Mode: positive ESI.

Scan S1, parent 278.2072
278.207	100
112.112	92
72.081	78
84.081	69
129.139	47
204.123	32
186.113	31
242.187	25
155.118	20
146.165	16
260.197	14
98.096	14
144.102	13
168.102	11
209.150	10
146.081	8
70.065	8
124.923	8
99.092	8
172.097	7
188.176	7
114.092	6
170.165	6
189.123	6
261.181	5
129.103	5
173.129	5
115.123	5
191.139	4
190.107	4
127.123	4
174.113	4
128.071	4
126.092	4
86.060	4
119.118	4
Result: Ion C12H28N3O4+, likely [M+H]+ of C12H27N3O4; structure open. Confidence 0.94. RT = 55 s.
Peaks: m/z 278.207 C12H28N3O4+ (precursor); m/z 261.181 C12H25N2O4+; m/z 260.197 C12H26N3O3+; m/z 242.187 C12H24N3O2+; m/z 209.150 C8H21N2O4+; m/z 204.123 C9H18NO4+; m/z 191.139 C8H19N2O3+; m/z 190.107 C8H16NO4+; m/z 189.123 C8H17N2O3+; m/z 188.176 C9H22N3O+; m/z 186.113 C9H16NO3+; m/z 174.113 C8H16NO3+; m/z 173.129 C8H17N2O2+; m/z 170.165 C9H20N3+; m/z 168.102 C9H14NO2+; m/z 146.165 C7H20N3+; m/z 146.081 C6H12NO3+; m/z 144.102 C7H14NO2+; m/z 129.139 C7H17N2+; m/z 129.103 C6H13N2O+; m/z 128.071 C6H10NO2+; m/z 127.123 C7H15N2+; m/z 126.092 C7H12NO+; m/z 115.123 C6H15N2+; m/z 114.092 C6H12NO+; m/z 112.112 C7H14N+; m/z 99.092 C5H11N2+; m/z 98.096 C6H12N+; m/z 86.060 C4H8NO+; m/z 84.081 C5H10N+; m/z 72.081 C4H10N+; m/z 70.065 C4H8N+

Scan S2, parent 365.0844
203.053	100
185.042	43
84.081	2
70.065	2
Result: Composition C15H18NaO9+; not identified further. This ion alone may not settle the call. Confidence 0.90. RT = 76 s.
Peaks: m/z 203.053 C6H12NaO6+; m/z 185.042 C6H10NaO5+

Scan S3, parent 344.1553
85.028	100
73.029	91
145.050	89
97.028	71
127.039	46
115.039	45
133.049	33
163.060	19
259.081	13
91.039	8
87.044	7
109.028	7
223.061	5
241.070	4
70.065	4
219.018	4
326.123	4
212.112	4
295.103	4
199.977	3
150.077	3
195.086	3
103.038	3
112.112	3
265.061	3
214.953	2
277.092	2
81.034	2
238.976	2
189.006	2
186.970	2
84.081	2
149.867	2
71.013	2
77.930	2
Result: Ion C12H26NO10+, likely [M+NH4]+ of C12H22O10; structure open. Confidence 0.96. RT = 112 s.
Peaks: m/z 259.081 C11H15O7+; m/z 241.070 C11H13O6+; m/z 163.060 C6H11O5+; m/z 145.050 C6H9O4+; m/z 133.049 C5H9O4+; m/z 127.039 C6H7O3+; m/z 115.039 C5H7O3+; m/z 109.028 C6H5O2+; m/z 97.028 C5H5O2+; m/z 91.039 C3H7O3+; m/z 87.044 C4H7O2+; m/z 85.028 C4H5O2+; m/z 73.029 C3H5O2+

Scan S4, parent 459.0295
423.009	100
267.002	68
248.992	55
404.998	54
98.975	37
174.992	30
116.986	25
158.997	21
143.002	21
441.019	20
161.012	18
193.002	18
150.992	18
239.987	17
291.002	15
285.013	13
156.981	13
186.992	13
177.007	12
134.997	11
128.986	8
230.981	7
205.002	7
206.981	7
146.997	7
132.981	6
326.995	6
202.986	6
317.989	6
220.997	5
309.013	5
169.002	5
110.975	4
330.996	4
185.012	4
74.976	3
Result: Formula only (level 4): C10H20O16P2, [M+H]+. RT = 190 s.
Peaks: m/z 441.019 C10H19O15P2+; m/z 423.009 C10H17O14P2+; m/z 404.998 C10H15O13P2+; m/z 309.013 C6H15O10P2+; m/z 291.002 C6H13O9P2+; m/z 285.013 C4H15O10P2+; m/z 267.002 C4H13O9P2+; m/z 248.992 C4H11O8P2+; m/z 230.981 C4H9O7P2+; m/z 220.997 C3H11O7P2+; m/z 206.981 C2H9O7P2+; m/z 205.002 C3H11O6P2+; m/z 202.986 C3H9O6P2+; m/z 193.002 C2H11O6P2+; m/z 186.992 C3H9O5P2+; m/z 177.007 C2H11O5P2+; m/z 174.992 C2H9O5P2+; m/z 161.012 C2H11O4P2+; m/z 158.997 C2H9O4P2+; m/z 156.981 C2H7O4P2+; m/z 146.997 CH9O4P2+; m/z 143.002 C2H9O3P2+; m/z 128.986 CH7O3P2+; m/z 116.986 H7O3P2+

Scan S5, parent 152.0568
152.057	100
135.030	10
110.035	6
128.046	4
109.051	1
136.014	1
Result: Composition C5H6N5O+; not identified further. Likely class: Imidazopyrimidines. Confidence 1.00. RT = 196 s.
Peaks: m/z 152.057 C5H6N5O+ (precursor); m/z 135.030 C5H3N4O+; m/z 110.035 C4H4N3O+; m/z 109.051 C4H5N4+

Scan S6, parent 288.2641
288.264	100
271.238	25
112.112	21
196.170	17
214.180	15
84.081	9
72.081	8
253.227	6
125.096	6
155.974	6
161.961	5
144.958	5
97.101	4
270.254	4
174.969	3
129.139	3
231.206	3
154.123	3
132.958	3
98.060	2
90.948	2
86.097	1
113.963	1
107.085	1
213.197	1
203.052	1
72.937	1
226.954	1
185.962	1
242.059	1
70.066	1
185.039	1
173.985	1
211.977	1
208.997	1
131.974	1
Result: Ion C15H34N3O2+, likely [M+H]+ of C15H33N3O2; structure open. Confidence 0.93. RT = 218 s.
Peaks: m/z 288.264 C15H34N3O2+ (precursor); m/z 271.238 C15H31N2O2+; m/z 270.254 C15H32N3O+; m/z 253.227 C15H29N2O+; m/z 231.206 C12H27N2O2+; m/z 214.180 C12H24NO2+; m/z 196.170 C12H22NO+; m/z 154.123 C9H16NO+; m/z 129.139 C7H17N2+; m/z 125.096 C8H13O+; m/z 112.112 C7H14N+; m/z 107.085 C8H11+; m/z 98.060 C5H8NO+; m/z 97.101 C7H13+; m/z 86.097 C5H12N+; m/z 84.081 C5H10N+; m/z 72.081 C4H10N+

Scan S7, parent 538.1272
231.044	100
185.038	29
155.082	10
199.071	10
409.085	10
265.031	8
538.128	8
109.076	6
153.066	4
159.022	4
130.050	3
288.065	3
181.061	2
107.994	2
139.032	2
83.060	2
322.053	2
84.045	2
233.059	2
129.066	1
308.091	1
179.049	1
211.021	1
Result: Ion C18H28N5O10S2+, likely [M+H]+ of C18H27N5O10S2; structure open. Likely class: Carboxylic acids and derivatives. Confidence 0.93. RT = 224 s.
Peaks: m/z 538.128 C18H28N5O10S2+ (precursor); m/z 409.085 C13H21N4O7S2+; m/z 199.071 C8H11N2O4+; m/z 155.082 C7H11N2O2+; m/z 153.066 C7H9N2O2+; m/z 109.076 C6H9N2+

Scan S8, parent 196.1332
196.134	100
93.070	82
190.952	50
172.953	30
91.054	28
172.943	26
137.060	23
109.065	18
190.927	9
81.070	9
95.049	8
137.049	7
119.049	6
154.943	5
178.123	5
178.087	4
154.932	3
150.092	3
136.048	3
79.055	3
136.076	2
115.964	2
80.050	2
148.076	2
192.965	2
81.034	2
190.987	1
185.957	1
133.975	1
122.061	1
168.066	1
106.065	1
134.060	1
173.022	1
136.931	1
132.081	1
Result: Composition C11H18NO2+; not identified further. Confidence 0.98. RT = 433 s.
Peaks: m/z 196.134 C11H18NO2+ (precursor); m/z 178.123 C11H16NO+; m/z 137.060 C8H9O2+; m/z 119.049 C8H7O+; m/z 109.065 C7H9O+; m/z 95.049 C6H7O+; m/z 93.070 C7H9+; m/z 91.054 C7H7+; m/z 81.070 C6H9+

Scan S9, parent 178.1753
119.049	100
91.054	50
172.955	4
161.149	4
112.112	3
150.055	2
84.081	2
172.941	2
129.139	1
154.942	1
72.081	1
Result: Not annotated. RT = 437 s

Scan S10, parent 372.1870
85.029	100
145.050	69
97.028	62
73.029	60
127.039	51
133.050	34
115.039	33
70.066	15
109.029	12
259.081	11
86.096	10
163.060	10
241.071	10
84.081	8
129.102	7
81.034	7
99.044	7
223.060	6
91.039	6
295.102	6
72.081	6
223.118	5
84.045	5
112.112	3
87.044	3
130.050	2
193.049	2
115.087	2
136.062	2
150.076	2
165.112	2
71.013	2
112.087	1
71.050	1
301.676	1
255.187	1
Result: Ion C14H30NO10+, likely [M+NH4]+ of C14H26O10; structure open. Confidence 0.97. RT = 443 s.
Peaks: m/z 295.102 C11H19O9+; m/z 259.081 C11H15O7+; m/z 241.071 C11H13O6+; m/z 223.118 C9H19O6+; m/z 163.060 C6H11O5+; m/z 145.050 C6H9O4+; m/z 133.050 C5H9O4+; m/z 127.039 C6H7O3+; m/z 115.039 C5H7O3+; m/z 109.029 C6H5O2+; m/z 99.044 C5H7O2+; m/z 97.028 C5H5O2+; m/z 91.039 C3H7O3+; m/z 85.029 C4H5O2+; m/z 81.034 C5H5O+; m/z 73.029 C3H5O2+
Structure candidates for C14H26O10 [M+NH4]+, most likely first: 0.25 CCCOC1OC(COC2OCC(O)C(O)C2O)C(O)C(O)C1O; 0.04 CC(C)OC1OC(COC2OCC(O)C(O)C2O)C(O)C(O)C1O; 0.71 none of these

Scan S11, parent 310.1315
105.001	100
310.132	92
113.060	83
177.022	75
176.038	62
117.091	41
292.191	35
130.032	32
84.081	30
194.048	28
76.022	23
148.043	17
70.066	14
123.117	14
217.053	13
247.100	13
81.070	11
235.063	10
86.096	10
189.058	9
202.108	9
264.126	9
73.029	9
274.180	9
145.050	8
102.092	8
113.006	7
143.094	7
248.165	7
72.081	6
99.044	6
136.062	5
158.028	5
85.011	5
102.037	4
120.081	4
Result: Formula C12H23NO6S ([M+H]+), rings plus double bonds: 2. No structure assigned. RT = 466 s.
Peaks: m/z 310.132 C12H24NO6S+ (precursor); m/z 264.126 C11H22NO4S+; m/z 247.100 C11H19O4S+; m/z 235.063 C9H15O5S+; m/z 217.053 C9H13O4S+; m/z 202.108 C9H16NO4+; m/z 194.048 C6H12NO4S+; m/z 189.058 C8H13O3S+; m/z 177.022 C6H9O4S+; m/z 176.038 C6H10NO3S+; m/z 158.028 C6H8NO2S+; m/z 148.043 C5H10NO2S+; m/z 145.050 C6H9O4+; m/z 130.032 C5H8NOS+; m/z 123.117 C9H15+; m/z 120.081 C8H10N+; m/z 117.091 C6H13O2+; m/z 113.060 C6H9O2+; m/z 113.006 C5H5OS+; m/z 105.001 C3H5O2S+; m/z 102.092 C5H12NO+; m/z 102.037 C4H8NS+; m/z 99.044 C5H7O2+; m/z 86.096 C5H12N+; m/z 85.011 C4H5S+; m/z 84.081 C5H10N+; m/z 81.070 C6H9+; m/z 76.022 C2H6NS+; m/z 73.029 C3H5O2+; m/z 72.081 C4H10N+; m/z 70.066 C4H8N+

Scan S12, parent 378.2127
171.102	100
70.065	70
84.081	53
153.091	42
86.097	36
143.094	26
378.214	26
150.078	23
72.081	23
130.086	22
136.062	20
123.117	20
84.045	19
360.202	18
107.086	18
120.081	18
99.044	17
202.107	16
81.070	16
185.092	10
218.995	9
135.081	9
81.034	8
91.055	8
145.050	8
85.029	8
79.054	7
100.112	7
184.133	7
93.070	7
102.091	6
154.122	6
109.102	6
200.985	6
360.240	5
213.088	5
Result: The ion is best explained as C17H32NO8+. RT = 483 s.
Peaks: m/z 378.214 C17H32NO8+ (precursor); m/z 360.202 C17H30NO7+; m/z 202.107 C9H16NO4+; m/z 184.133 C10H18NO2+; m/z 171.102 C9H15O3+; m/z 154.122 C9H16NO+; m/z 153.091 C9H13O2+; m/z 145.050 C6H9O4+; m/z 135.081 C9H11O+; m/z 130.086 C6H12NO2+; m/z 123.117 C9H15+; m/z 120.081 C8H10N+; m/z 109.102 C8H13+; m/z 107.086 C8H11+; m/z 102.091 C5H12NO+; m/z 100.112 C6H14N+; m/z 99.044 C5H7O2+; m/z 93.070 C7H9+; m/z 91.055 C7H7+; m/z 86.097 C5H12N+; m/z 85.029 C4H5O2+; m/z 84.081 C5H10N+; m/z 84.045 C4H6NO+; m/z 81.070 C6H9+; m/z 81.034 C5H5O+; m/z 79.054 C6H7+; m/z 72.081 C4H10N+; m/z 70.065 C4H8N+

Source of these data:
Organism or sample type: Solanum lycopersicum
Mass spectrometer: Q Exactive
Sample metadata: material: Seedling; extract: methanol-water (1:1); method: Scherzo column, positive ESI, Q Exactive; time: 1 days post planting
Study: Tomato Endophyte Positive Mode
Keywords: Tomato, Endophyte
Accession: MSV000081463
